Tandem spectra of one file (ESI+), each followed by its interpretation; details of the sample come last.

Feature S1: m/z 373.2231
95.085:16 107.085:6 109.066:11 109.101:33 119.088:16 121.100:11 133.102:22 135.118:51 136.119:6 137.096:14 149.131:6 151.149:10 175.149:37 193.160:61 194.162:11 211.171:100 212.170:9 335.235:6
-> [M+H]+ of C19H32O7; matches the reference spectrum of C1(CCC(C)OC2OC(CO)C(O)C(O)C2O)=C(C)CC(=O)CC1(C)C. Alternative with the same formula: 3,5,5-Trimethyl-4-[3-(beta-D-glucopyranosyloxy)butyl]-2-cyclohexene-1-one (CC1=CC(=O)CC(C)(C)C1CCC(C)OC1OC(CO)C(O)C(O)C1O). RT 2.9 min.
Annotated peaks: 95.085 = C7H11+ | 107.085 = C8H11+ | 109.066 = C7H9O+ | 109.101 = C8H13+ | 133.102 = C10H13+ | 135.118 = C10H15+ | 137.096 = C9H13O+ | 151.149 = C11H19+ | 175.149 = C13H19+ | 193.160 = C13H21O+ | 211.171 = C13H23O2+

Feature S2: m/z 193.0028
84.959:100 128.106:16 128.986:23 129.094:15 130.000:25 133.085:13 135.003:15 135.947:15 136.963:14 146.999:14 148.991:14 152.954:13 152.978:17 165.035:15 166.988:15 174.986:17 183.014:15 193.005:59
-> Not annotated. RT 2.1 min.

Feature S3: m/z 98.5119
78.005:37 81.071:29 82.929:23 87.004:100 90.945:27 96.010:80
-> No confident match or formula. RT 4.3 min.

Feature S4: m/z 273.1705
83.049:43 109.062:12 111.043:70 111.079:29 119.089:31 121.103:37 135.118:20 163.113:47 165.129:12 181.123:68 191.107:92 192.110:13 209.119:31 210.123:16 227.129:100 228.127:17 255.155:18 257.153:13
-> The ion is C14H25O5+. RT 3.8 min.
Annotated peaks: 83.049 = C5H7O+ | 135.118 = C10H15+ | 163.113 = C11H15O+ | 165.129 = C11H17O+ | 181.123 = C11H17O2+ loss of C3H8O3 | 191.107 = C12H15O2+ loss of C2H10O3 | 227.129 = C12H19O4+ loss of C2H6O

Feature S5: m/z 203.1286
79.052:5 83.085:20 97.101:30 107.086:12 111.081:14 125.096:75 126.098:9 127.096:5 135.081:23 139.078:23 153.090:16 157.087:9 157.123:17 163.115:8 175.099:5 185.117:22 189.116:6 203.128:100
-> Likely formula C10H18O4 ([M+H]+, ion C10H19O4+). RT 3.4 min.
Candidates for C10H18O4 [M+H]+, with the chance of each: COC(=O)CCCCCCCC(=O)O, p=0.48 | Sebacic acid, O=C(O)CCCCCCCCC(=O)O, p=0.19 | not listed, p=0.33
Annotated peaks: 83.085 = C6H11+ | 97.101 = C7H13+ | 107.086 = C8H11+ loss of C2H8O4 | 111.081 = C7H11O+ loss of C3H8O3 | 125.096 = C8H13O+ loss of C2H6O3 | 135.081 = C9H11O+ loss of CH8O3 | 153.090 = C9H13O2+ loss of CH6O2 | 157.123 = C9H17O2+ loss of CH2O2 | 185.117 = C10H17O3+ loss of H2O | 203.128 = C10H19O4+ precursor

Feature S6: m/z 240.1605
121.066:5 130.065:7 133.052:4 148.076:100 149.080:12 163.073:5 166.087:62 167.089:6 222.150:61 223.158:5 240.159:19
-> Level 2: Salbutamol | C13H21NO3 | [M+H]+ | CC(C)(C)NCC(O)c1ccc(O)c(CO)c1 No standard was run, so an isomer is possible. Compound class: Benzene and substituted derivatives. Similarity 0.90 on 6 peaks. RT 2.5 min.
Annotated peaks: 121.066 = C8H9O+ | 130.065 = C9H8N+ | 166.087 = C9H12NO2+ loss of C4H10O | 222.150 = C13H20NO2+ loss of H2O | 240.159 = C13H22NO3+ precursor

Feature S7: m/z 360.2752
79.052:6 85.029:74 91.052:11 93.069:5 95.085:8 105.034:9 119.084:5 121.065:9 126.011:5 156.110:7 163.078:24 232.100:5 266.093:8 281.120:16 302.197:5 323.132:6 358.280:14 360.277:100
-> Lipid: CAR 12:0;O (C19H37NO5, [M+H]+). The places of the oxygens and of any double bond are not determined. RT 3.6 min.
Annotated peaks: 85.029 = C4H5O2+ | 95.085 = C7H11+ | 105.034 = C7H5O+ | 121.065 = C8H9O+ | 302.197 = C15H28NO5+ loss of C4H10 | 360.277 = C19H38NO5+ precursor

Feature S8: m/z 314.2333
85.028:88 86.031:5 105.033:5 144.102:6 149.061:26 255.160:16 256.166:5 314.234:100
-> Level 3: CAR 10:1 | C17H31NO4 | [M+H]+. Double-bond position and branching are not determined. RT 3.4 min.
Annotated peaks: 85.028 = C4H5O2+ | 105.033 = C7H5O+ | 144.102 = C7H14NO2+ | 149.061 = C9H9O2+ | 255.160 = C14H23O4+ loss of C3H9N | 314.234 = C17H32NO4+ precursor

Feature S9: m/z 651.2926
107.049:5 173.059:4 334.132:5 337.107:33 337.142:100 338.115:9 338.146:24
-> The ion is C38H44NaO8+. RT 3.2 min.
Annotated peaks: 107.049 = C7H7O+ | 337.107 = C20H17O5+ | 337.142 = C19H22NaO4+

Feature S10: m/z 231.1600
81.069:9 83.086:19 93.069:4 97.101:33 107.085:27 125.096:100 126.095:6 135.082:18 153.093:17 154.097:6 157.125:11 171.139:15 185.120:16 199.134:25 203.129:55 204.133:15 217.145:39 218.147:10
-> Likely formula C12H22O4 ([M+H]+, ion C12H23O4+). Class: Fatty Acyls. RT 4.6 min.
Annotated peaks: 81.069 = C6H9+ | 83.086 = C6H11+ | 93.069 = C7H9+ | 97.101 = C7H13+ | 107.085 = C8H11+ | 125.096 = C8H13O+ | 135.082 = C9H11O+ loss of C3H12O3 | 171.139 = C10H19O2+ loss of C2H4O2 | 199.134 = C11H19O3+ loss of CH4O | 203.129 = C10H19O4+ loss of C2H4 | 217.145 = C11H21O4+ loss of CH2

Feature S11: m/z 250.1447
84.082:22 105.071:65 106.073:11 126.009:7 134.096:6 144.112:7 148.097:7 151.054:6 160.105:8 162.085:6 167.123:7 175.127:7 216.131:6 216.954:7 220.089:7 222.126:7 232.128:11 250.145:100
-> The ion is C14H20NO3+. RT 2.7 min.
Annotated peaks: 84.082 = C5H10N+ | 105.071 = C8H9+ | 134.096 = C9H12N+ | 148.097 = C6H14NO3+ | 151.054 = C12H7+ loss of C2H13NO3 | 222.126 = C13H18O3+• | 250.145 = C14H20NO3+ precursor

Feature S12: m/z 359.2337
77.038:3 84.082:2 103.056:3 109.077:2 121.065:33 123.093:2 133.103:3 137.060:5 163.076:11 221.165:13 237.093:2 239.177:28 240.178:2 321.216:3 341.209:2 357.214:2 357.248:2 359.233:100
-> The ion is C21H31N2O3+. RT 3.0 min.
Annotated peaks: 77.038 = C6H5+ | 84.082 = C5H10N+ | 109.077 = C6H9N2+ | 121.065 = C8H9O+ | 123.093 = C7H11N2+ | 137.060 = C8H9O2+ | 163.076 = C10H11O2+ | 221.165 = C13H21N2O+ | 239.177 = C13H23N2O2+ | 359.233 = C21H31N2O3+ precursor

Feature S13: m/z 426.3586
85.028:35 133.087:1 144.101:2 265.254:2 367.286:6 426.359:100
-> C25H47NO4, seen as [M+H]+: CAR 18:1. The chain is known only by its carbons and double bonds. Compound class: acylcarnitine. RT 5.6 min.
Annotated peaks: 85.028 = C4H5O2+ | 265.254 = C18H33O+ | 367.286 = C22H39O4+ loss of C3H9N | 426.359 = C25H48NO4+ precursor

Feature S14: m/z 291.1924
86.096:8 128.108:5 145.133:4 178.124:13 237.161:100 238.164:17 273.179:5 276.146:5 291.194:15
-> Likely formula C13H26N2O5 ([M+H]+, ion C13H27N2O5+). RT 1.1 min.
Annotated peaks: 128.108 = C7H14NO+ | 145.133 = C7H17N2O+ | 178.124 = C11H16NO+ | 237.161 = C13H21N2O2+ loss of 3 H2O | 291.194 = C13H27N2O5+ precursor

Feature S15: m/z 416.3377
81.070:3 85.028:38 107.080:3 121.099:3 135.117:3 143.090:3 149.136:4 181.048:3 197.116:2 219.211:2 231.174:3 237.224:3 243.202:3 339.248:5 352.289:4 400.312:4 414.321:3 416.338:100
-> Level 3: CAR 16:0;O | C23H45NO5 | [M+H]+. RT 4.1 min.
Annotated peaks: 81.070 = C6H9+ | 85.028 = C4H5O2+ | 135.117 = C10H15+ | 219.211 = C16H27+ | 416.338 = C23H46NO5+ precursor

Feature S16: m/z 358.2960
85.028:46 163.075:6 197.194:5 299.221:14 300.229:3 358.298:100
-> The ion is C20H40NO4+. Class: Fatty Acyls. RT 4.3 min.
Annotated peaks: 85.028 = C4H5O2+ | 163.075 = C10H11O2+ | 299.221 = C17H31O4+ loss of C3H9N | 358.298 = C20H40NO4+ precursor

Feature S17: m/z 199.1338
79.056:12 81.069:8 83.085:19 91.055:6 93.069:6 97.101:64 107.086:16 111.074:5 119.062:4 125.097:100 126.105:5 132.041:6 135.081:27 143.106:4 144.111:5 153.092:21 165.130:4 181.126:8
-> The ion is C11H19O3+. RT 3.7 min.
Annotated peaks: 81.069 = C6H9+ | 83.085 = C6H11+ | 91.055 = C7H7+ | 93.069 = C7H9+ | 97.101 = C7H13+ | 107.086 = C8H11+ loss of C3H8O3 | 125.097 = C8H13O+ loss of C3H6O2 | 135.081 = C9H11O+ loss of C2H8O2 | 143.106 = C8H15O2+ loss of C3H4O | 153.092 = C9H13O2+ loss of C2H6O

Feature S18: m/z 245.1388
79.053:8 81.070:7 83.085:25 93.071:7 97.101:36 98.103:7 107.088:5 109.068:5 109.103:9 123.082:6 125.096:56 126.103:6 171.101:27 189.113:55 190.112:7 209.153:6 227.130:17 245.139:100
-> The ion is C12H21O5+. RT 2.9 min.
Annotated peaks: 81.070 = C6H9+ | 83.085 = C6H11+ | 93.071 = C7H9+ | 97.101 = C7H13+ | 125.096 = C8H13O+ | 171.101 = C9H15O3+ loss of C3H6O2 | 189.113 = C9H17O4+ loss of C3H4O | 245.139 = C12H21O5+ precursor

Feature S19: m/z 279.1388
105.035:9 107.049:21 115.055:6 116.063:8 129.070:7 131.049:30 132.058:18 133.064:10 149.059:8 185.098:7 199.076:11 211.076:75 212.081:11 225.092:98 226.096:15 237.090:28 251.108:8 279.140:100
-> The ion is C19H19O2+. May be an in-source fragment. RT 3.1 min.
Annotated peaks: 107.049 = C7H7O+ | 115.055 = C9H7+ | 129.070 = C10H9+ | 131.049 = C9H7O+ | 199.076 = C13H11O2+ loss of C6H8 | 211.076 = C14H11O2+ loss of C5H8 | 225.092 = C15H13O2+ loss of C4H6 | 251.108 = C17H15O2+ loss of C2H4 | 279.140 = C19H19O2+ precursor

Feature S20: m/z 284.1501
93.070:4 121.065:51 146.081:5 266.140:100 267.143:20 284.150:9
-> Likely formula C14H21NO5 ([M+H]+, ion C14H22NO5+). RT 2.1 min.
Annotated peaks: 93.070 = C7H9+ | 121.065 = C8H9O+ | 146.081 = C6H12NO3+ | 266.140 = C14H20NO4+ loss of H2O | 284.150 = C14H22NO5+ precursor

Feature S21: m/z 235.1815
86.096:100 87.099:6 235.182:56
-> Likely formula C14H22N2O ([M+H]+, ion C14H23N2O+). RT 2.8 min.
Annotated peaks: 86.096 = C5H12N+ | 235.182 = C14H23N2O+ precursor

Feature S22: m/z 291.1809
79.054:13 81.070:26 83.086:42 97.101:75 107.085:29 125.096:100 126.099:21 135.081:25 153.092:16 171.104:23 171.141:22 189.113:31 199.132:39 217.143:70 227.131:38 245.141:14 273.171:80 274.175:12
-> Likely formula C14H26O6 ([M+H]+, ion C14H27O6+). RT 3.4 min.
Candidates for C14H26O6 [M+H]+, with the chance of each: 9-O-(2,3-dihydroxypropyl) 1-O-ethyl nonanedioate, CCOC(=O)CCCCCCCC(=O)OCC(O)CO (in silico), p=0.18 | not listed, p=0.82
Annotated peaks: 79.054 = C6H7+ | 81.070 = C6H9+ | 83.086 = C6H11+ | 97.101 = C7H13+ | 107.085 = C8H11+ | 125.096 = C8H13O+ | 135.081 = C9H11O+ | 153.092 = C9H13O2+ | 189.113 = C9H17O4+ | 217.143 = C11H21O4+ loss of C3H6O2 | 273.171 = C14H25O5+ loss of H2O

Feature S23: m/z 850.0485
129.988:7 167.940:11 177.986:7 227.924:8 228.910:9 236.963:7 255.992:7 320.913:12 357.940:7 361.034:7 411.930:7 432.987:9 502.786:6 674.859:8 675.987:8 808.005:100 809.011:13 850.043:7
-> No annotation. RT 2.0 min.

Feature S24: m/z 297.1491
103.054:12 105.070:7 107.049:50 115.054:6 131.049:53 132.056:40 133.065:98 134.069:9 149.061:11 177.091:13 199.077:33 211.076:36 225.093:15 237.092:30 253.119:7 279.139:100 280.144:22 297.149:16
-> The ion is C19H21O3+. May be an in-source fragment. RT 3.1 min.
Annotated peaks: 103.054 = C8H7+ | 105.070 = C8H9+ | 107.049 = C7H7O+ | 115.054 = C9H7+ | 131.049 = C9H7O+ | 132.056 = C9H8O+• | 133.065 = C9H9O+ | 149.061 = C9H9O2+ | 177.091 = C11H13O2+ | 211.076 = C14H11O2+ loss of C5H10O | 237.092 = C16H13O2+ loss of C3H8O | 279.139 = C19H19O2+ loss of H2O | 297.149 = C19H21O3+ precursor

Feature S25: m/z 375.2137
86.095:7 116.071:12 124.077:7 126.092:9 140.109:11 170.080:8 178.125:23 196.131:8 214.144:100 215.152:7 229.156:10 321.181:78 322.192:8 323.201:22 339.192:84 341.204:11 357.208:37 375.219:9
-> The ion is C17H31N2O7+. May be an in-source fragment. RT 2.6 min.
Annotated peaks: 116.071 = C5H10NO2+ | 124.077 = C7H10NO+ | 126.092 = C7H12NO+ | 214.144 = C11H20NO3+ | 229.156 = C11H21N2O3+ | 321.181 = C17H25N2O4+ loss of 3 H2O | 339.192 = C17H27N2O5+ loss of 2 H2O

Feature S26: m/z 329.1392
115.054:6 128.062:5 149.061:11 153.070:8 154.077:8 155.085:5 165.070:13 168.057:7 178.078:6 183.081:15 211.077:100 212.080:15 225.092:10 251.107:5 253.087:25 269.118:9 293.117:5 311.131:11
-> Likely formula C19H20O5 ([M+H]+, ion C19H21O5+). RT 3.0 min.
Candidates for C19H20O5 [M+H]+, with the chance of each: O=C1CCc2ccc(O)c(c2)-c2cc(ccc2O)CC(O)C(O)C1, p=0.34 | Casuarinondiol, O=C1CCC(O)Cc2ccc(O)c(c2)-c2cc(ccc2O)CC1O, p=0.05 | not listed, p=0.61
Annotated peaks: 115.054 = C9H7+ | 153.070 = C12H9+ | 155.085 = C12H11+ | 165.070 = C13H9+ | 183.081 = C13H11O+ | 211.077 = C14H11O2+ | 225.092 = C15H13O2+ | 251.107 = C17H15O2+ loss of C2H6O3 | 253.087 = C16H13O3+ loss of C3H8O2 | 269.118 = C17H17O3+ loss of C2H4O2 | 293.117 = C19H17O3+ loss of 2 H2O

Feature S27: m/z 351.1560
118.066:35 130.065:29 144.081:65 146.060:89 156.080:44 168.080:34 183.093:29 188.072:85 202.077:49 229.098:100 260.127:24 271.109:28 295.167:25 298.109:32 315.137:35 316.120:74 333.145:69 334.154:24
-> Likely formula C17H22N2O6 ([M+H]+, ion C17H23N2O6+). RT 2.6 min.
Annotated peaks: 118.066 = C8H8N+ | 130.065 = C9H8N+ | 144.081 = C10H10N+ | 146.060 = C9H8NO+ | 168.080 = C12H10N+ | 183.093 = C12H11N2+ | 188.072 = C11H10NO2+ | 202.077 = C16H10+• | 229.098 = C13H13N2O2+ | 271.109 = C15H15N2O3+ loss of C2H8O3 | 295.167 = C15H23N2O4+ loss of C2O2 | 298.109 = C17H16NO4+ loss of 2 H2O + NH3 | 316.120 = C17H18NO5+ loss of H2O + NH3 | 333.145 = C17H21N2O5+ loss of H2O | 334.154 = C17H22N2O5+•

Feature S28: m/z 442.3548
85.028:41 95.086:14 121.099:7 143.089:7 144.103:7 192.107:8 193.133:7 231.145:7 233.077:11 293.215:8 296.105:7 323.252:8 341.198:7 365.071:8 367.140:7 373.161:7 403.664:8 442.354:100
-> CAR 18:1;O, C25H47NO5, [M+H]+; acylcarnitine by its class-specific fragments. RT 4.9 min.
Annotated peaks: 95.086 = C7H11+ | 144.103 = C7H14NO2+ | 442.354 = C25H48NO5+ precursor

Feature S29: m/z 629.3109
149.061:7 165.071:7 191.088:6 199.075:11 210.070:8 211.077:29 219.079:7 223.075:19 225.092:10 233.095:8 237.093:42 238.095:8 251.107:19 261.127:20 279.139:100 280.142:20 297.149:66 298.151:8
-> The ion is C38H45O8+. RT 3.0 min.
Annotated peaks: 165.071 = C13H9+ | 199.075 = C13H11O2+ | 223.075 = C15H11O2+ | 225.092 = C15H13O2+ | 251.107 = C17H15O2+ | 261.127 = C19H17O+ | 279.139 = C19H19O2+ | 297.149 = C19H21O3+

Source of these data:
Species: Homo sapiens
Instrument: maXis
This injection: recent antibiotic use: <1 week; material: stool; extract: ethanol extraction; clinical group: rotavirus vaccine non-responder
Study: CMI - UVA Fecal Metabolomics 10.11.2018
